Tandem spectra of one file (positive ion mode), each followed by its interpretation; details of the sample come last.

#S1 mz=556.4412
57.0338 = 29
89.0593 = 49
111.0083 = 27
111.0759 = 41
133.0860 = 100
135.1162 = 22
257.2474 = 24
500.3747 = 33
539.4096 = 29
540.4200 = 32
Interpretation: C28H62NO9+; most likely C28H58O9 as [M+NH4]+. No structure assigned. Likely class: Organooxygen compounds. Retention time: 423 s.
Chance of each structure for C28H58O9 [M+NH4]+: Octaethylene glycol monododecyl ether, CCCCCCCCCCCCOCCOCCOCCOCCOCCOCCOCCOCCO: 0.50 | CCCCCCOCCOCCOCCOCCOCCOCCOCCOCCOCCCCCC: 0.03 | something else: 0.47

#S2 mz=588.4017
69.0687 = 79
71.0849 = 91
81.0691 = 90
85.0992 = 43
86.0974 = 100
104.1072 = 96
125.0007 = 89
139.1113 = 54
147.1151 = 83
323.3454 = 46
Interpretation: lysophosphatidylcholine; LPC 23:3; C31H58NO7P; [M+H]+. Retention time: 407 s.

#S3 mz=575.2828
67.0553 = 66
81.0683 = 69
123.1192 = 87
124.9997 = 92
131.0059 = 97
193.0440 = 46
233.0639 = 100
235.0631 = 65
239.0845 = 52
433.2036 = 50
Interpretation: Not annotated. Retention time: 379 s.

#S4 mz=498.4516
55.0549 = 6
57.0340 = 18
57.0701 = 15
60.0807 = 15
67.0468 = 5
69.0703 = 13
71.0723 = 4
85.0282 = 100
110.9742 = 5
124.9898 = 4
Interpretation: The ion is C30H60NO4+. Likely class: Fatty Acyls. Retention time: 405 s.

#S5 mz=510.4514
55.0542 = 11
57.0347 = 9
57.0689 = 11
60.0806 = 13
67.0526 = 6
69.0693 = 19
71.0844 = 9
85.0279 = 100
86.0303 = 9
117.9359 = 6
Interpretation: The ion is C31H60NO4+. Likely class: Fatty Acyls. Retention time: 401 s.

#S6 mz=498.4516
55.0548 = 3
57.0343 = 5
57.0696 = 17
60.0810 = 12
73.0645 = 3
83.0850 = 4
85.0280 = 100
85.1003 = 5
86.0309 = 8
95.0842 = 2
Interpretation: The ion is C30H60NO4+. Likely class: Fatty Acyls. Retention time: 408 s.

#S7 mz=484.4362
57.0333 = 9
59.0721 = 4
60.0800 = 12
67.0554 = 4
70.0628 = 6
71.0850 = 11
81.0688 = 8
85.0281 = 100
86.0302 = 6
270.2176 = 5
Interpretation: The ion is C29H58NO4+. Likely class: Fatty Acyls. Retention time: 389 s.

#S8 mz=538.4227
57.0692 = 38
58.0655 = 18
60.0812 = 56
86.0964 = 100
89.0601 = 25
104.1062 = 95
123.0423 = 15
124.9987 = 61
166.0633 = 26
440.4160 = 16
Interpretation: C28H61NO6P+; most likely C28H60NO6P as [M+H]+. No structure assigned. Likely class: Glycerophospholipids. Retention time: 384 s.

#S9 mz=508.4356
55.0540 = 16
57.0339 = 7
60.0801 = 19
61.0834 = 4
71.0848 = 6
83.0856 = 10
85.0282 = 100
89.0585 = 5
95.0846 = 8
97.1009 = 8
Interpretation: C31H58NO4+; most likely C31H57NO4 as [M+H]+. No structure assigned. Likely class: Fatty Acyls. Retention time: 375 s.

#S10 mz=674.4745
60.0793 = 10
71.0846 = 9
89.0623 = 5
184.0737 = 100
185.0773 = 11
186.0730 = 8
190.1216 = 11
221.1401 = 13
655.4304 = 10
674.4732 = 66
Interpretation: Fragments are those of a phosphatidylcholine. Mass fits PC 28:2, C36H68NO8P, as [M+H]+. Retention time: 409 s.

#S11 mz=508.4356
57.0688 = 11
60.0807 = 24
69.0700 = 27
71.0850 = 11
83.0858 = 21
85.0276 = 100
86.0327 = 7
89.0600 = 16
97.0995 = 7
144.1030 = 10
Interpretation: C31H58NO4+; most likely C31H57NO4 as [M+H]+. No structure assigned. Likely class: Fatty Acyls. Retention time: 374 s.

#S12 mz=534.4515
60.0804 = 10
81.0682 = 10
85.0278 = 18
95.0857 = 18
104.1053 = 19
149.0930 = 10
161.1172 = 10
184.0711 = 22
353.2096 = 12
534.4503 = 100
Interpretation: acylcarnitine; CAR 26:3; C33H59NO4; [M+H]+. The chain is known only by its carbons and double bonds. Retention time: 386 s.

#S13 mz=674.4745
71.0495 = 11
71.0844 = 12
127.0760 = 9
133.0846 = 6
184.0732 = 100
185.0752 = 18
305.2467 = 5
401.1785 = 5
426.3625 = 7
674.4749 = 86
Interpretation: Level 3: PC 28:2 | C36H68NO8P | [M+H]+. Retention time: 408 s.

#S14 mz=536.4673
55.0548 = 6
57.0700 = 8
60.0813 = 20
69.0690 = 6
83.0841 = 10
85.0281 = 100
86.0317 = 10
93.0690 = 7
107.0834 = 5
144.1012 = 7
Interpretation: [M+H]+ of CAR 26:2, C33H61NO4. Retention time: 425 s.

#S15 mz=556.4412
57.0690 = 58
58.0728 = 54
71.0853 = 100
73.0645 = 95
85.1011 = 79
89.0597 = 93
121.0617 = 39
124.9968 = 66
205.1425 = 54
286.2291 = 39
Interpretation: C28H62NO9+; most likely C28H58O9 as [M+NH4]+. No structure assigned. Retention time: 372 s.
Chance of each structure for C28H58O9 [M+NH4]+: Octaethylene glycol monododecyl ether, CCCCCCCCCCCCOCCOCCOCCOCCOCCOCCOCCOCCO: 0.45 | CCCCCCCCCCCCC(O)COCCOCCOCCOCCOCCOCCOCCO: 0.04 | something else: 0.51

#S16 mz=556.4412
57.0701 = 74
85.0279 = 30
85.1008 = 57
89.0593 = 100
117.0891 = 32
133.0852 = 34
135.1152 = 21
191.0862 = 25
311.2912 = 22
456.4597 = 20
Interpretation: C28H62NO9+; most likely C28H58O9 as [M+NH4]+. No structure assigned. Retention time: 407 s.
Chance of each structure for C28H58O9 [M+NH4]+: Octaethylene glycol monododecyl ether, CCCCCCCCCCCCOCCOCCOCCOCCOCCOCCOCCOCCO: 0.50 | CCCCCCOCCOCCOCCOCCOCCOCCOCCOCCOCCCCCC: 0.04 | CCCCCCCOCCOCCOCCOCCOCCOCCOCCOCCOCCCCC: 0.03 | something else: 0.43

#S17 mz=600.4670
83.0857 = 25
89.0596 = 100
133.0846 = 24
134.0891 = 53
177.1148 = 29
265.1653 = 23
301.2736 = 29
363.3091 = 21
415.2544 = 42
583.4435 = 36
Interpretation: The ion is C30H66NO10+. Retention time: 378 s.

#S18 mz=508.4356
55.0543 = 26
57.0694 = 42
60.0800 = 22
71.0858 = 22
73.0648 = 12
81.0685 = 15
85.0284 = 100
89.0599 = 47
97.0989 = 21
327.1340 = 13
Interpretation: C31H58NO4+; most likely C31H57NO4 as [M+H]+. No structure assigned. Likely class: Fatty Acyls. Retention time: 382 s.

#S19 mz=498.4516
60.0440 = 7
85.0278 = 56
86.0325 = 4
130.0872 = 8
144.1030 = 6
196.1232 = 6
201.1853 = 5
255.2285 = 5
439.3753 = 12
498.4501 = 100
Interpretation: acylcarnitine; CAR 23:0; C30H59NO4; [M+H]+. Retention time: 409 s.

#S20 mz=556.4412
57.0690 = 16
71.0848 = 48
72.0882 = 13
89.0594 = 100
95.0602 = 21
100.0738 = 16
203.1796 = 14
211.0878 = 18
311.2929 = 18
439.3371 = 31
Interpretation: C28H62NO9+; most likely C28H58O9 as [M+NH4]+. No structure assigned. Likely class: Organooxygen compounds. Retention time: 394 s.
Chance of each structure for C28H58O9 [M+NH4]+: Octaethylene glycol monododecyl ether, CCCCCCCCCCCCOCCOCCOCCOCCOCCOCCOCCOCCO: 0.50 | CCCCCCCOCCOCCOCCOCCOCCOCCOCCOCCOCCCCC: 0.11 | CCCCCCOCCOCCOCCOCCOCCOCCOCCOCCOCCCCCC: 0.06 | something else: 0.33

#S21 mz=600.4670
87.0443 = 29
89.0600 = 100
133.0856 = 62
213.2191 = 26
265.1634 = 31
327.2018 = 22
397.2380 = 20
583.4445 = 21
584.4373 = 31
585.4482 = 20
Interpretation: The ion is C30H66NO10+. Likely class: Organooxygen compounds. Retention time: 372 s.

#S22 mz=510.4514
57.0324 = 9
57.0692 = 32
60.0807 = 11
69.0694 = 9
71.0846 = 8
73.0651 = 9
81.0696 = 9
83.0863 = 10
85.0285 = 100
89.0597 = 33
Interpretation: The ion is C31H60NO4+. Likely class: Fatty Acyls. Retention time: 401 s.

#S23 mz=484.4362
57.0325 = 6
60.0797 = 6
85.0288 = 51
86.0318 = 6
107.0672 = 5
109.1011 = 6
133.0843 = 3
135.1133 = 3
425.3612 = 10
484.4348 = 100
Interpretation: acylcarnitine; CAR 22:0; C29H57NO4; [M+H]+. Retention time: 382 s.

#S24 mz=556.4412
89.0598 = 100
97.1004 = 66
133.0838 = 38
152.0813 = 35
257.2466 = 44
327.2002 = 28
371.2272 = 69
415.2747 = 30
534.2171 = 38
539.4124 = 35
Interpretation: C28H62NO9+; most likely C28H58O9 as [M+NH4]+. No structure assigned. Likely class: Organooxygen compounds. Retention time: 415 s.
Chance of each structure for C28H58O9 [M+NH4]+: Octaethylene glycol monododecyl ether, CCCCCCCCCCCCOCCOCCOCCOCCOCCOCCOCCOCCO: 0.50 | CCCCCCOCCOCCOCCOCCOCCOCCOCCOCCOCCCCCC: 0.04 | something else: 0.46

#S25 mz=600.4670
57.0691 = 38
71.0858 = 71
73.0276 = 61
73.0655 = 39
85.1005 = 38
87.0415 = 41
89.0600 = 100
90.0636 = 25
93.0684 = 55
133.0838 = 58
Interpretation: Polidocanol, CCCCCCCCCCCCOCCOCCOCCOCCOCCOCCOCCOCCOCCO or a close isomer (C30H62O10, [M+NH4]+). Retention time: 372 s.
Chance of each structure for C30H62O10 [M+NH4]+: Polidocanol, CCCCCCCCCCCCOCCOCCOCCOCCOCCOCCOCCOCCOCCO: 0.44 | CCCCCCCCCCCCC(O)COCCOCCOCCOCCOCCOCCOCCOCCO: 0.03 | something else: 0.53

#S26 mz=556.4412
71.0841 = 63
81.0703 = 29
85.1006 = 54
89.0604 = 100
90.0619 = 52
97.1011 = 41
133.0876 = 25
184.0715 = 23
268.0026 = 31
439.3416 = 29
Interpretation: The ion is C28H62NO9+. Likely class: Organooxygen compounds. Retention time: 415 s.

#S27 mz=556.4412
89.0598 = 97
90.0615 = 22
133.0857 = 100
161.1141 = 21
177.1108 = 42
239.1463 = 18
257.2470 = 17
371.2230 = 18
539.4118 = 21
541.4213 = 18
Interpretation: C28H62NO9+; most likely C28H58O9 as [M+NH4]+. No structure assigned. Likely class: Organooxygen compounds. Retention time: 407 s.
Chance of each structure for C28H58O9 [M+NH4]+: Octaethylene glycol monododecyl ether, CCCCCCCCCCCCOCCOCCOCCOCCOCCOCCOCCOCCO: 0.50 | CCCCCCOCCOCCOCCOCCOCCOCCOCCOCCOCCCCCC: 0.05 | CCCCCCCOCCOCCOCCOCCOCCOCCOCCOCCOCCCCC: 0.03 | something else: 0.42

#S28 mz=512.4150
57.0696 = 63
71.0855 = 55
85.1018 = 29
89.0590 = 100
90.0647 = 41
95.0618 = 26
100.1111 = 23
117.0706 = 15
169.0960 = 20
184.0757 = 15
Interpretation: The ion is C26H58NO8+. Likely class: Organooxygen compounds. Retention time: 378 s.

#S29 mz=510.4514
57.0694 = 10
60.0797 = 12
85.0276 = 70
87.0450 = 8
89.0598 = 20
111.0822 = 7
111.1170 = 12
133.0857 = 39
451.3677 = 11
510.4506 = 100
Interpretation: The ion is C31H60NO4+. Likely class: Fatty Acyls. Retention time: 400 s.

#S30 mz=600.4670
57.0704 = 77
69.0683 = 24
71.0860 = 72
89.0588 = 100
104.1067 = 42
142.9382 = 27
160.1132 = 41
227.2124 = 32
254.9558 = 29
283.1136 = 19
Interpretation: The ion is C30H66NO10+. Likely class: Organooxygen compounds. Retention time: 391 s.

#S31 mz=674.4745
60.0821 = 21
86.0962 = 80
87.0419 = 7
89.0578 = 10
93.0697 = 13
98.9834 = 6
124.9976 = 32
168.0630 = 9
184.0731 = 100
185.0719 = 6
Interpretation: Level 3: PC 28:2 | C36H68NO8P | [M+H]+. Retention time: 408 s.

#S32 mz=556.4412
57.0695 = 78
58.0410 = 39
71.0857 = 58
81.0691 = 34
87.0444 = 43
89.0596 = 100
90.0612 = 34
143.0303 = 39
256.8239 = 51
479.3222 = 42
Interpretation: C28H62NO9+; most likely C28H58O9 as [M+NH4]+. No structure assigned. Likely class: Organooxygen compounds. Retention time: 372 s.
Chance of each structure for C28H58O9 [M+NH4]+: Octaethylene glycol monododecyl ether, CCCCCCCCCCCCOCCOCCOCCOCCOCCOCCOCCOCCO: 0.45 | CCCCCCCCOCCOCCOCCOCCOCCOCCOCCOCCOCCCC: 0.06 | CCCCCCOCCOCCOCCOCCOCCOCCOCCOCCOCCCCCC: 0.03 | something else: 0.46

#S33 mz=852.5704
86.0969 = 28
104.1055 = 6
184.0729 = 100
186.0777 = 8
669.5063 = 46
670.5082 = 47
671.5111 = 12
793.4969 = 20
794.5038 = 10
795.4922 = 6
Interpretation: The ion is C45H84NNaO10P+. Likely class: Glycerophospholipids. Retention time: 430 s.

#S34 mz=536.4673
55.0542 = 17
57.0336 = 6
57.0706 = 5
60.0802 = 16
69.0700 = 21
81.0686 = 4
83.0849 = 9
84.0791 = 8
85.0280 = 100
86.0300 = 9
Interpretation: [M+H]+ of CAR 26:2, C33H61NO4. Retention time: 404 s.

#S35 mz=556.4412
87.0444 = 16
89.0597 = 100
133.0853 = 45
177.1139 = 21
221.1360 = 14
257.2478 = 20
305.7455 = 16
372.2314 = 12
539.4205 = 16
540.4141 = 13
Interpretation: The ion is C28H62NO9+. Retention time: 373 s.

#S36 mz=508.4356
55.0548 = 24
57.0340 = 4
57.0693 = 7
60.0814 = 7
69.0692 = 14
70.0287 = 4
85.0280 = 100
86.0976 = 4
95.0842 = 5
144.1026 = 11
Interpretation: C31H58NO4+; most likely C31H57NO4 as [M+H]+. No structure assigned. Retention time: 377 s.

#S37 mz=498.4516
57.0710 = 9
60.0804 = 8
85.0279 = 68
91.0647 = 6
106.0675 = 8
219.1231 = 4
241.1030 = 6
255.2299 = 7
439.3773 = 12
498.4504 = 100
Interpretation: Lipid: CAR 23:0 (C30H59NO4, [M+H]+). The spectrum gives chain length, not branching or attachment site. Retention time: 402 s.

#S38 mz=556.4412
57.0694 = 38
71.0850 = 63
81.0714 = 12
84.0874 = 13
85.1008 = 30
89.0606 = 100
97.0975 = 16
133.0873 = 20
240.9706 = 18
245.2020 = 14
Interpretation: C28H62NO9+; most likely C28H58O9 as [M+NH4]+. No structure assigned. Likely class: Organooxygen compounds. Retention time: 386 s.
Chance of each structure for C28H58O9 [M+NH4]+: Octaethylene glycol monododecyl ether, CCCCCCCCCCCCOCCOCCOCCOCCOCCOCCOCCOCCO: 0.50 | CCCCCCOCCOCCOCCOCCOCCOCCOCCOCCOCCCCCC: 0.03 | something else: 0.47

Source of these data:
Organism: Tunicata
Mass spectrometer: 6545 Q-TOF LC/MS
Preparation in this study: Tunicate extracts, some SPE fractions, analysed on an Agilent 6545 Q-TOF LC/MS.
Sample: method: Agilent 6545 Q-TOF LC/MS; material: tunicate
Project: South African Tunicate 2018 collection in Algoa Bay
